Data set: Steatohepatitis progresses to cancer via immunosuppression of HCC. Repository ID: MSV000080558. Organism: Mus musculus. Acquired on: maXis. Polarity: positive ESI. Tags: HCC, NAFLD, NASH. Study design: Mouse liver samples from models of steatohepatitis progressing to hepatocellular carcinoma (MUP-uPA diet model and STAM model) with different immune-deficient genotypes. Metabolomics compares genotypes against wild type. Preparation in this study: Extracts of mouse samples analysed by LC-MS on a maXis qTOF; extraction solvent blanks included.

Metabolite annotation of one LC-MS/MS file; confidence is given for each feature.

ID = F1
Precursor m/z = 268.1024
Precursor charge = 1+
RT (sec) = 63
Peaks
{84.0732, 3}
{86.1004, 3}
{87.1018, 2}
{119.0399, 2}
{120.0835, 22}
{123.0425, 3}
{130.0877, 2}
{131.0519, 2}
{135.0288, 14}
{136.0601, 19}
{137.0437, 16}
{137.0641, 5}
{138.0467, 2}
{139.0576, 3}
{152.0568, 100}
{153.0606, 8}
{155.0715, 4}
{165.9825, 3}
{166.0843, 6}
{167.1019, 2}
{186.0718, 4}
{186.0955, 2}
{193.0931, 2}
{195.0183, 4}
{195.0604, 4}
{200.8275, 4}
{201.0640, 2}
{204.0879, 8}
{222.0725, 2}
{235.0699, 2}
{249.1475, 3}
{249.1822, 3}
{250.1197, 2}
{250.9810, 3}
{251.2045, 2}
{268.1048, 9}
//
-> Composition C10H14N5O4+; not identified further. Class: Purine nucleosides. Confidence 1.00.
Structure candidates for C10H13N5O4 [M+H]+, most likely first: 2'-Deoxyguanosine, N=c1nc(O)c2ncn(C3CC(O)C(CO)O3)c2[nH]1, p=10% | Nc1nc(=O)c2ncn(C3OC(CO)CC3O)c2[nH]1, p=8% | Oxetanocin G, N=c1nc(O)c2ncn(C3OC(CO)C3CO)c2[nH]1, p=8% | not listed, p=74%
Peak formulas, by exact mass: 135.0288 C5H3N4O+ | 152.0568 C5H6N5O+ | 204.0879 C9H10N5O+ (loss of CH2O2 + H2O) | 268.1048 precursor

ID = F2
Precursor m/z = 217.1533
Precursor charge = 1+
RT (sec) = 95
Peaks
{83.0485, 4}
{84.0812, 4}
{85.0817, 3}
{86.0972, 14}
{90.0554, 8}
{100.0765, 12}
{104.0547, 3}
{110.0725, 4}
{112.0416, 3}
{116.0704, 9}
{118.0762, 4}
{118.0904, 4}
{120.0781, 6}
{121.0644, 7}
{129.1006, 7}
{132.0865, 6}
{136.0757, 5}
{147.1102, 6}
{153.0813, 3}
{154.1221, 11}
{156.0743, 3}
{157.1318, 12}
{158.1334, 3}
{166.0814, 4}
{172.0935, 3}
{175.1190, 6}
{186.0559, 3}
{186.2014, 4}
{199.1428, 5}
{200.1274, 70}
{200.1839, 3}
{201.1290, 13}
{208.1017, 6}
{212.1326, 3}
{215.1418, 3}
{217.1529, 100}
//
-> Likely formula C10H20N2O3 ([M+H]+, ion C10H21N2O3+). Confidence 0.97.
Structure candidates for C10H20N2O3 [M+H]+, most likely first: 2-(5-aminopentanoylamino)-3-methylbutanoic acid, CC(C)C(NC(=O)CCCCN)C(=O)O, p=16% | not listed, p=84%
Peak formulas, by exact mass: 83.0485 C5H7O+ | 84.0812 C5H10N+ | 86.0972 C5H12N+ | 90.0554 C3H8NO2+ | 100.0765 C5H10NO+ | 116.0704 C5H10NO2+ | 121.0644 C8H9O+ (loss of C2H12N2O2) | 129.1006 C6H13N2O+ (loss of C4H8O2) | 136.0757 C8H10NO+ (loss of C2H11NO2) | 154.1221 C9H16NO+ (loss of CH5NO2) | 157.1318 C8H17N2O+ (loss of C2H4O2) | 199.1428 C10H19N2O2+ (loss of H2O) | 200.1274 C10H18NO3+ (loss of NH3) | 217.1529 precursor

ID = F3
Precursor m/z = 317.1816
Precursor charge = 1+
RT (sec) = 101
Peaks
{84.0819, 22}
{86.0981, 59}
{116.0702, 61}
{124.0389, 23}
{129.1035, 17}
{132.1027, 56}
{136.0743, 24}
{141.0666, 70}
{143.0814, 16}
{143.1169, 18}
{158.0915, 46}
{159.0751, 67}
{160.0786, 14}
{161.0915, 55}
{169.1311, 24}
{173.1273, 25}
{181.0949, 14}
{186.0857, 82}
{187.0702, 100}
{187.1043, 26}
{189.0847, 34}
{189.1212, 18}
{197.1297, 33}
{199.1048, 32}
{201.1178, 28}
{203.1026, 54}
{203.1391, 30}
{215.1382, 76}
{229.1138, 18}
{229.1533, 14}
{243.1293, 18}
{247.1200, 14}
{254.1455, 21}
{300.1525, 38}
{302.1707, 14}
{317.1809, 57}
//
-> Likely formula C13H24N4O5 ([M+H]+, ion C13H25N4O5+). Confidence 0.92.
Peak formulas, by exact mass: 84.0819 C5H10N+ | 116.0702 C5H10NO2+ | 124.0389 C6H6NO2+ | 132.1027 C6H14NO2+ | 136.0743 C8H10NO+ | 141.0666 C6H9N2O2+ | 143.0814 C6H11N2O2+ | 143.1169 C7H15N2O+ | 158.0915 C6H12N3O2+ | 159.0751 C6H11N2O3+ | 161.0915 C6H13N2O3+ | 173.1273 C8H17N2O2+ | 186.0857 C7H12N3O3+ | 187.0702 C7H11N2O4+ | 189.1212 C8H17N2O3+ | 197.1297 C10H17N2O2+ | 199.1048 C4H15N4O5+ | 203.1026 C8H15N2O4+ | 203.1391 C9H19N2O3+ | 215.1382 C10H19N2O3+ | 229.1533 C11H21N2O3+ (loss of C2H4N2O2) | 247.1200 C12H15N4O2+ (loss of CH10O3) | 300.1525 C13H22N3O5+ (loss of NH3) | 317.1809 precursor

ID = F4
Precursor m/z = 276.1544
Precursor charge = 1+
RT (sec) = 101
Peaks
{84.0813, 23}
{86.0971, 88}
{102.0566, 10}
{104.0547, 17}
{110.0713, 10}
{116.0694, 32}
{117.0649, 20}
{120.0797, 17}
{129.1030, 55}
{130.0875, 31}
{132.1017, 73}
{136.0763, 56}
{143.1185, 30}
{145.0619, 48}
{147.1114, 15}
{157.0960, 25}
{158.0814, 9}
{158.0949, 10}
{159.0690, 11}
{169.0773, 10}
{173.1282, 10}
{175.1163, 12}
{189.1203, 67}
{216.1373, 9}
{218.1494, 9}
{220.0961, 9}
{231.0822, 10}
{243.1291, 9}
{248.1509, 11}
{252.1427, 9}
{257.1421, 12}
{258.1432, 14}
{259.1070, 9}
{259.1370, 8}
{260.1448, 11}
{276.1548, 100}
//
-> Likely formula C11H21N3O5 ([M+H]+, ion C11H22N3O5+). Class: Carboxylic acids and derivatives. Confidence 0.92.
Structure candidates for C11H21N3O5 [M+H]+, most likely first: Ser-Gly-Ile, CCC(C)C(NC(=O)CNC(=O)C(N)CO)C(=O)O, p=11% | Ser-Gly-Leu, CC(C)CC(NC(=O)CNC(=O)C(N)CO)C(=O)O, p=8% | not listed, p=81%
Peak formulas, by exact mass: 84.0813 C5H10N+ | 86.0971 C5H12N+ | 110.0713 C5H8N3+ | 116.0694 C5H10NO2+ | 117.0649 C4H9N2O2+ | 120.0797 C8H10N+ | 129.1030 C6H13N2O+ | 132.1017 C6H14NO2+ | 136.0763 C8H10NO+ | 143.1185 C7H15N2O+ | 145.0619 C5H9N2O3+ | 147.1114 C6H15N2O2+ | 157.0960 C7H13N2O2+ | 158.0814 C7H12NO3+ | 173.1282 C8H17N2O2+ | 218.1494 C9H20N3O3+ (loss of C2H2O2) | 258.1432 C11H20N3O4+ (loss of H2O) | 276.1548 precursor

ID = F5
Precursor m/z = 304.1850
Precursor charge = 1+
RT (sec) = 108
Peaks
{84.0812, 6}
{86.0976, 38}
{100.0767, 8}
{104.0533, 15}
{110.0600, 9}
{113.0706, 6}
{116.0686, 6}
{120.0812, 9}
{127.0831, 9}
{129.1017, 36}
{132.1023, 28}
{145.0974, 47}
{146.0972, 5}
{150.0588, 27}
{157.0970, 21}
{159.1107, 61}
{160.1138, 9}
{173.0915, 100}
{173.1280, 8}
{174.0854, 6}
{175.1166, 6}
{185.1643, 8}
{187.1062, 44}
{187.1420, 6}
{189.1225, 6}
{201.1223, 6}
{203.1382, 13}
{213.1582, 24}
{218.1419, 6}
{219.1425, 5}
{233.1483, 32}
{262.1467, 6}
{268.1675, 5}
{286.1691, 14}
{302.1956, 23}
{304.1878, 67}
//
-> Likely formula C13H25N3O5 ([M+H]+, ion C13H26N3O5+). Confidence 0.91.
Peak formulas, by exact mass: 84.0812 C5H10N+ | 86.0976 C5H12N+ | 100.0767 C5H10NO+ | 110.0600 C6H8NO+ | 113.0706 C5H9N2O+ | 120.0812 C8H10N+ | 129.1017 C6H13N2O+ | 132.1023 C6H14NO2+ | 145.0974 C6H13N2O2+ | 146.0972 C10H12N+ | 157.0970 C7H13N2O2+ | 173.0915 C7H13N2O3+ | 173.1280 C8H17N2O2+ | 174.0854 C6H12N3O3+ | 185.1643 C10H21N2O+ | 187.1062 C8H15N2O3+ | 187.1420 C9H19N2O2+ | 189.1225 C8H17N2O3+ | 201.1223 C9H17N2O3+ | 203.1382 C9H19N2O3+ | 213.1582 C11H21N2O2+ (loss of C2H5NO3) | 233.1483 C10H21N2O4+ (loss of C3H5NO) | 304.1878 precursor

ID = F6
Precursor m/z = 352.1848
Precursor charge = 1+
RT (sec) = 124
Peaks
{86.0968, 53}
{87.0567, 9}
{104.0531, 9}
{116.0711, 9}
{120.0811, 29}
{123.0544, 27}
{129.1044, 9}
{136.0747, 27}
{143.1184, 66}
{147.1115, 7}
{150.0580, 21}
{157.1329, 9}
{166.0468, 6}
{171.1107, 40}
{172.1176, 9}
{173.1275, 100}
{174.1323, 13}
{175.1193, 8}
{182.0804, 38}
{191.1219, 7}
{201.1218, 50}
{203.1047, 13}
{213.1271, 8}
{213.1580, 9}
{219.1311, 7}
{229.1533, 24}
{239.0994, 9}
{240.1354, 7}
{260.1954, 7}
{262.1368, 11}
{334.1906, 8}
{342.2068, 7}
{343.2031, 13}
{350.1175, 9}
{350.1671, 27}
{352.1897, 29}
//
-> Likely formula C17H25N3O5 ([M+H]+, ion C17H26N3O5+). Confidence 0.93.
Structure candidates for C17H25N3O5 [M+H]+, most likely first: Gly-Leu-Tyr, CC(C)CC(NC(=O)CN)C(=O)NC(Cc1ccc(O)cc1)C(=O)O, p=8% | Leu-Gly-Tyr, CC(C)CC(N)C(=O)NCC(=O)NC(Cc1ccc(O)cc1)C(=O)O, p=3% | not listed, p=89%
Peak formulas, by exact mass: 86.0968 C5H12N+ | 116.0711 C5H10NO2+ | 120.0811 C8H10N+ | 123.0544 C6H7N2O+ | 136.0747 C8H10NO+ | 143.1184 C7H15N2O+ | 147.1115 C6H15N2O2+ | 157.1329 C8H17N2O+ | 166.0468 C3H8N3O5+ | 173.1275 C8H17N2O2+ | 182.0804 C9H12NO3+ | 201.1218 C9H17N2O3+ | 213.1271 C15H17O+ | 213.1580 C11H21N2O2+ | 229.1533 C11H21N2O3+ | 262.1368 C10H20N3O5+ (loss of C7H6) | 352.1897 precursor

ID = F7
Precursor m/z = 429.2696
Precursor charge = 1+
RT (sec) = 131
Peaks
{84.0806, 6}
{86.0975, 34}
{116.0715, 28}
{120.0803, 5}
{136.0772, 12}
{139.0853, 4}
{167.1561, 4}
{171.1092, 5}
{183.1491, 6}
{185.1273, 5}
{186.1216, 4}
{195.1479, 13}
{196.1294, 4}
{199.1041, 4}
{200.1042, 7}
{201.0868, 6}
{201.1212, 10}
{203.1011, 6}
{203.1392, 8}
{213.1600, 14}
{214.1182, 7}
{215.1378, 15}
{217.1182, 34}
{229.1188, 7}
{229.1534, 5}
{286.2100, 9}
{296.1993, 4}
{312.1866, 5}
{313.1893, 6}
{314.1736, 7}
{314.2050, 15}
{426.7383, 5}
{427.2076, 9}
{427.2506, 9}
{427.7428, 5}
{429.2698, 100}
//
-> Likely formula C20H36N4O6 ([M+H]+, ion C20H37N4O6+). Confidence 0.92.
Peak formulas, by exact mass: 84.0806 C5H10N+ | 86.0975 C5H12N+ | 116.0715 C5H10NO2+ | 120.0803 C8H10N+ | 139.0853 C7H11N2O+ | 183.1491 C10H19N2O+ | 185.1273 C9H17N2O2+ | 186.1216 C8H16N3O2+ | 195.1479 C11H19N2O+ | 196.1294 C6H18N3O4+ | 199.1041 C4H15N4O5+ | 201.0868 C8H13N2O4+ | 201.1212 C9H17N2O3+ | 203.1011 C8H15N2O4+ | 203.1392 C9H19N2O3+ | 213.1600 C11H21N2O2+ | 214.1182 C9H16N3O3+ | 215.1378 C10H19N2O3+ | 217.1182 C9H17N2O4+ | 229.1188 C10H17N2O4+ | 229.1534 C11H21N2O3+ | 286.2100 C14H28N3O3+ | 313.1893 C19H25N2O2+ | 314.1736 C19H24NO3+ | 314.2050 C15H28N3O4+ | 429.2698 precursor

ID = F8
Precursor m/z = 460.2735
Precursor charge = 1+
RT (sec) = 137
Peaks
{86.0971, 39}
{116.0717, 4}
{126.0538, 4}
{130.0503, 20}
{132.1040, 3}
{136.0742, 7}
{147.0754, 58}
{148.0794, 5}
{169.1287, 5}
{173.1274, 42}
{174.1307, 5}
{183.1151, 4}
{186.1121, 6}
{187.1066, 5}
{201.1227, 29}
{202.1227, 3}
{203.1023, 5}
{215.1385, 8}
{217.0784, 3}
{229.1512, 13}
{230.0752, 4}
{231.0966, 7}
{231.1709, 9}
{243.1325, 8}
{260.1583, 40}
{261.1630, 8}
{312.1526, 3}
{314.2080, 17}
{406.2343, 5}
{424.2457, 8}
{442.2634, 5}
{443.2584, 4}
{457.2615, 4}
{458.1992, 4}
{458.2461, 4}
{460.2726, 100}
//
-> Likely formula C20H37N5O7 ([M+H]+, ion C20H38N5O7+). Confidence 0.93.
Peak formulas, by exact mass: 86.0971 C5H12N+ | 116.0717 C5H10NO2+ | 126.0538 C6H8NO2+ | 130.0503 C5H8NO3+ | 147.0754 C5H11N2O3+ | 173.1274 C8H17N2O2+ | 183.1151 C14H15+ | 186.1121 C9H16NO3+ | 187.1066 C8H15N2O3+ | 201.1227 C9H17N2O3+ | 202.1227 C13H16NO+ | 203.1023 C8H15N2O4+ | 215.1385 C10H19N2O3+ | 230.0752 C8H12N3O5+ | 231.0966 C9H15N2O5+ | 231.1709 C11H23N2O3+ | 243.1325 C11H19N2O4+ | 260.1583 C11H22N3O4+ | 314.2080 C15H28N3O4+ | 442.2634 C20H36N5O6+ (loss of H2O) | 460.2726 precursor

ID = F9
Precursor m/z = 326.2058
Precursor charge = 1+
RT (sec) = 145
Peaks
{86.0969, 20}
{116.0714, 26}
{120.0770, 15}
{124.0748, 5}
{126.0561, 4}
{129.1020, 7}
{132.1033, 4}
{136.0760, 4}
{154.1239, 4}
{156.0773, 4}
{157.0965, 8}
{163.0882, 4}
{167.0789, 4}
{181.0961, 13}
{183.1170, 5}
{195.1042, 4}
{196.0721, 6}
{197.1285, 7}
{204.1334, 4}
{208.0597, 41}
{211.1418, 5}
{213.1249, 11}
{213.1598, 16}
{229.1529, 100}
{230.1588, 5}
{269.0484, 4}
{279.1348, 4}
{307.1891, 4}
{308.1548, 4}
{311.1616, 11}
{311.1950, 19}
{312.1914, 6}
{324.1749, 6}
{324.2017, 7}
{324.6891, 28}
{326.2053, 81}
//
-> Likely formula C16H27N3O4 ([M+H]+, ion C16H28N3O4+). Confidence 0.95.
Structure candidates for C16H27N3O4 [M+H]+, most likely first: Pro-Pro-Ile, CCC(C)C(NC(=O)C1CCCN1C(=O)C1CCCN1)C(=O)O, p=16% | Pro-Pro-Leu, CC(C)CC(NC(=O)C1CCCN1C(=O)C1CCCN1)C(=O)O, p=3% | not listed, p=81%
Peak formulas, by exact mass: 86.0969 C5H12N+ | 116.0714 C5H10NO2+ | 120.0770 C3H10N3O2+ | 124.0748 C7H10NO+ | 129.1020 C6H13N2O+ | 157.0965 C7H13N2O2+ | 181.0961 C9H13N2O2+ | 183.1170 C14H15+ | 196.0721 C8H10N3O3+ | 197.1285 C10H17N2O2+ | 211.1418 C11H19N2O2+ | 213.1598 C11H21N2O2+ | 229.1529 C11H21N2O3+ (loss of C5H7NO) | 312.1914 C15H26N3O4+ (loss of CH2) | 326.2053 precursor

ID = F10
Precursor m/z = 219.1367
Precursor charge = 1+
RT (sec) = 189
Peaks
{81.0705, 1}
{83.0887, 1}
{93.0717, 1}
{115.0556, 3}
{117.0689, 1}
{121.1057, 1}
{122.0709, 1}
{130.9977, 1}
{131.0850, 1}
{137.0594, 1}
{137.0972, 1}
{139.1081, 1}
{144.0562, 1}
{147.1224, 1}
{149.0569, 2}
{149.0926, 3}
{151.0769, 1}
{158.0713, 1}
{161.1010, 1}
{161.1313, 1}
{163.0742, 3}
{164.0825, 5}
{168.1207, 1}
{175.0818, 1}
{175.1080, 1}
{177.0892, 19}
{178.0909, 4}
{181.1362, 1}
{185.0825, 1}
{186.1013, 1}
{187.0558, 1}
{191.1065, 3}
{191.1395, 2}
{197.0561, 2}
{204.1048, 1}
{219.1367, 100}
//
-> Composition C14H19O2+; not identified further. Confidence 0.92.
Peak formulas, by exact mass: 81.0705 C6H9+ | 131.0850 C10H11+ (loss of C4H8O2) | 137.0594 C8H9O2+ (loss of C6H10) | 161.1313 C12H17+ (loss of C2H2O2) | 163.0742 C10H11O2+ (loss of C4H8) | 177.0892 C11H13O2+ (loss of C3H6) | 191.1065 C12H15O2+ (loss of C2H4) | 219.1367 precursor

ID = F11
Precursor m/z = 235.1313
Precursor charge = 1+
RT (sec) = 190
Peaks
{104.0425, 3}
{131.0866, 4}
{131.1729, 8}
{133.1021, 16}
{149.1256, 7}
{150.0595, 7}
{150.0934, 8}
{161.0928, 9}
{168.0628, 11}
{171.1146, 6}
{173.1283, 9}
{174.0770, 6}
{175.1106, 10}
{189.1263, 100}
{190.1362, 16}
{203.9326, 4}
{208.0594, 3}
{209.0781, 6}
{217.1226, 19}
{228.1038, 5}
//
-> Composition C14H19O3+; not identified further. Confidence 0.98.
Peak formulas, by exact mass: 133.1021 C10H13+ | 175.1106 C12H15O+ (loss of C2H4O2) | 189.1263 C13H17O+ (loss of CH2O2) | 217.1226 C14H17O2+ (loss of H2O)

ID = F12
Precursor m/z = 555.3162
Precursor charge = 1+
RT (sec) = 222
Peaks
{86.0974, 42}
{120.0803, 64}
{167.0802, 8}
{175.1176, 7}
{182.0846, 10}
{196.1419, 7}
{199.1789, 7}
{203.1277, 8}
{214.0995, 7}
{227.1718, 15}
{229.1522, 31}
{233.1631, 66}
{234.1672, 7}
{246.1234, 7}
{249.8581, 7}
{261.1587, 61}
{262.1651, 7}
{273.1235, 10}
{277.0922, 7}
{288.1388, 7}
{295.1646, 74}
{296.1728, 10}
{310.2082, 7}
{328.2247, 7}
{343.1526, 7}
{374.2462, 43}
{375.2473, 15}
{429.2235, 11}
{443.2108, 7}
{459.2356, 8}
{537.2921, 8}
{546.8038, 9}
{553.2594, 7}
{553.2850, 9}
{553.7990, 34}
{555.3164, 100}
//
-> Likely formula C30H42N4O6 ([M+H]+, ion C30H43N4O6+). Confidence 0.93.
Structure candidates for C30H42N4O6 [M+H]+, most likely first: CC(C)CC(NC(=O)C(N)Cc1ccccc1)C(=O)NC(CC(C)C)C(=O)NC(Cc1ccc(O)cc1)C(=O)O (in silico), p=7% | CCC(C)C(NC(=O)C(N)Cc1ccccc1)C(=O)NC(CC(C)C)C(=O)NC(Cc1ccc(O)cc1)C(=O)O (in silico), p=4% | not listed, p=89%
Peak formulas, by exact mass: 86.0974 C5H12N+ | 120.0803 C8H10N+ | 167.0802 C8H11N2O2+ | 175.1176 C6H15N4O2+ | 199.1789 C11H23N2O+ | 229.1522 C11H21N2O3+ | 233.1631 C14H21N2O+ | 246.1234 C13H16N3O2+ | 261.1587 C15H21N2O2+ | 273.1235 C15H17N2O3+ | 277.0922 C12H13N4O4+ | 288.1388 C20H18NO+ | 295.1646 C15H23N2O4+ | 343.1526 C20H23O5+ | 429.2235 C25H33O6+ | 459.2356 C27H31N4O3+ (loss of C3H12O3) | 555.3164 precursor

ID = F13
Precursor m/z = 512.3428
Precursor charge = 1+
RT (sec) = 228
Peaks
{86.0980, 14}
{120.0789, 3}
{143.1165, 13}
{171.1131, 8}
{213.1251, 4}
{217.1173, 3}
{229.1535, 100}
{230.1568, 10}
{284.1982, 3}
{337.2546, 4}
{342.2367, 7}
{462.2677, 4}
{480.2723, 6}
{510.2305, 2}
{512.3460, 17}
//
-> Likely formula C25H45N5O6 ([M+H]+, ion C25H46N5O6+). Confidence 0.94.
Peak formulas, by exact mass: 143.1165 C7H15N2O+ | 171.1131 C8H15N2O2+ | 229.1535 C11H21N2O3+ | 512.3460 precursor

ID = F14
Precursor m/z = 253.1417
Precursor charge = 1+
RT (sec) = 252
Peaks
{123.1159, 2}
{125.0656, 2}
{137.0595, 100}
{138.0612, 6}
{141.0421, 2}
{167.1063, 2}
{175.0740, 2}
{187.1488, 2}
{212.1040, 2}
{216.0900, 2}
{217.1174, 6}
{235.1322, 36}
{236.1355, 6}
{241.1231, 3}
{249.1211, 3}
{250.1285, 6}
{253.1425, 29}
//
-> Likely formula C14H20O4 ([M+H]+, ion C14H21O4+). Confidence 0.96.
Structure candidates for C14H20O4 [M+H]+, most likely first: 7-(3-hydroxy-5-methoxyphenyl)heptanoic acid, COc1cc(O)cc(CCCCCCC(=O)O)c1, p=8% | COc1cc(CCCCCCC(=O)O)ccc1O (in silico), p=3% | not listed, p=89%
Peak formulas, by exact mass: 137.0595 C8H9O2+ | 235.1322 C14H19O3+ (loss of H2O) | 253.1425 precursor

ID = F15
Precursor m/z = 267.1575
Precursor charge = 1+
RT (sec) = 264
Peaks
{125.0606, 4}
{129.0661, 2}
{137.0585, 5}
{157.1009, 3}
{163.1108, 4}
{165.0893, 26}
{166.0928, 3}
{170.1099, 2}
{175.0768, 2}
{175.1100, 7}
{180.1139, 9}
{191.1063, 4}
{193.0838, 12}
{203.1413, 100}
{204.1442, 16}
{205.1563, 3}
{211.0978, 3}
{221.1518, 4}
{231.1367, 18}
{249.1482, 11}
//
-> Composition C15H23O4+; not identified further. Confidence 1.00.
Peak formulas, by exact mass: 137.0585 C8H9O2+ | 165.0893 C10H13O2+ | 175.1100 C12H15O+ (loss of C3H8O3) | 193.0838 C11H13O3+ (loss of C4H10O) | 203.1413 C14H19O+ (loss of CH2O2 + H2O) | 231.1367 C15H19O2+ (loss of 2 H2O) | 249.1482 C15H21O3+ (loss of H2O)

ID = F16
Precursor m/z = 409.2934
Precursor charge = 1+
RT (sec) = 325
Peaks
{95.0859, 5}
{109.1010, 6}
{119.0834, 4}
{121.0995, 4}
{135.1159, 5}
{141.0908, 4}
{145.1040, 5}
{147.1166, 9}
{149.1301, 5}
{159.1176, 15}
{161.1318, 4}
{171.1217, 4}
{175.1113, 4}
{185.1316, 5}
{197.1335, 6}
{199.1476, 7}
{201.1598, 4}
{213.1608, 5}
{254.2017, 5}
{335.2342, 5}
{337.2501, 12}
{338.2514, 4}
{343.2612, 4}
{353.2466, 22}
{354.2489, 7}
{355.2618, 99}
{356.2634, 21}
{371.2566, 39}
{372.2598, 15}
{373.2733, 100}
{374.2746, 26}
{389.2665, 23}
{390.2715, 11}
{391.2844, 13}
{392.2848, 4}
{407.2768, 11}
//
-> Level 3: C24H40O5 | [M+H]+ | Muricholic acid or isomer | CC(CCC(=O)O)C1CCC2C3C(O)C(O)C4CC(O)CCC4(C)C3CCC12C Alternative with the same formula: cholic acid (CC(CCC(=O)O)C1CCC2C3C(O)CC4CC(O)CCC4(C)C3CC(O)C12C).
Peak formulas, by exact mass: 147.1166 C11H15+ | 159.1176 C12H15+ | 161.1318 C12H17+ | 199.1476 C15H19+ | 337.2501 C24H33O+ (loss of H8O4) | 343.2612 C23H35O2+ (loss of CH6O3) | 355.2618 C24H35O2+ (loss of 3 H2O) | 373.2733 C24H37O3+ (loss of 2 H2O) | 391.2844 C24H39O4+ (loss of H2O)

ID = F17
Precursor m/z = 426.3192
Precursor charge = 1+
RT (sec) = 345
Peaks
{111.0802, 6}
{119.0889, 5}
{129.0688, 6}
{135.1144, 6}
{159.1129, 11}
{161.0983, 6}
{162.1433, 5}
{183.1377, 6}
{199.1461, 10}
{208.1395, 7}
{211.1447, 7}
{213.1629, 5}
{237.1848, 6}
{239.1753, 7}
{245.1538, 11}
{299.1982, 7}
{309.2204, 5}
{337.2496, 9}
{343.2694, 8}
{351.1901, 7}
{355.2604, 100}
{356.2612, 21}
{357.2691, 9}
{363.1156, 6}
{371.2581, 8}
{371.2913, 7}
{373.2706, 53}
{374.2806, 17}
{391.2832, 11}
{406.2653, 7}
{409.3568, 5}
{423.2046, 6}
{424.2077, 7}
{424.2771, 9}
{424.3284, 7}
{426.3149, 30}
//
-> Composition C24H44NO5+; not identified further. Class: Steroids and steroid derivatives. Confidence 0.99.
Peak formulas, by exact mass: 111.0802 C7H11O+ | 129.0688 C10H9+ | 183.1377 C11H19O2+ | 199.1461 C15H19+ | 213.1629 C16H21+ | 237.1848 C15H25O2+ | 309.2204 C22H29O+ | 337.2496 C24H33O+ (loss of H11NO4) | 355.2604 C24H35O2+ (loss of H9NO3) | 373.2706 C24H37O3+ (loss of 2 H2O + NH3) | 391.2832 C24H39O4+ (loss of H2O + NH3)

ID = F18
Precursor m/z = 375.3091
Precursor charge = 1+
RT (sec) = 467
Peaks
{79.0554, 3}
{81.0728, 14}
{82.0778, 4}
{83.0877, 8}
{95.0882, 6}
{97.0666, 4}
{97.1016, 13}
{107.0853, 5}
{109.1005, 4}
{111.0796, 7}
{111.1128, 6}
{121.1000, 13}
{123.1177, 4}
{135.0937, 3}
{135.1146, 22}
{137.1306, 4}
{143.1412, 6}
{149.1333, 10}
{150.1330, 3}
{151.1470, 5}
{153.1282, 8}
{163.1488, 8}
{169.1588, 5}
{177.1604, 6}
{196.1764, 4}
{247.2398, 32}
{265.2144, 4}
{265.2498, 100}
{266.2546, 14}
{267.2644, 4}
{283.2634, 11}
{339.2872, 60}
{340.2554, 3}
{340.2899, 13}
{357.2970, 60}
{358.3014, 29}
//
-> Composition C21H43O5+; not identified further. Class: Fatty Acyls. Confidence 1.00.
Peak formulas, by exact mass: 97.1016 C7H13+ | 107.0853 C8H11+ | 111.0796 C7H11O+ | 121.1000 C9H13+ | 123.1177 C9H15+ | 149.1333 C11H17+ | 151.1470 C11H19+ | 153.1282 C10H17O+ | 163.1488 C12H19+ | 169.1588 C11H21O+ | 247.2398 C18H31+ | 265.2498 C18H33O+ | 283.2634 C18H35O2+ (loss of C3H8O3) | 339.2872 C21H39O3+ (loss of 2 H2O) | 357.2970 C21H41O4+ (loss of H2O)
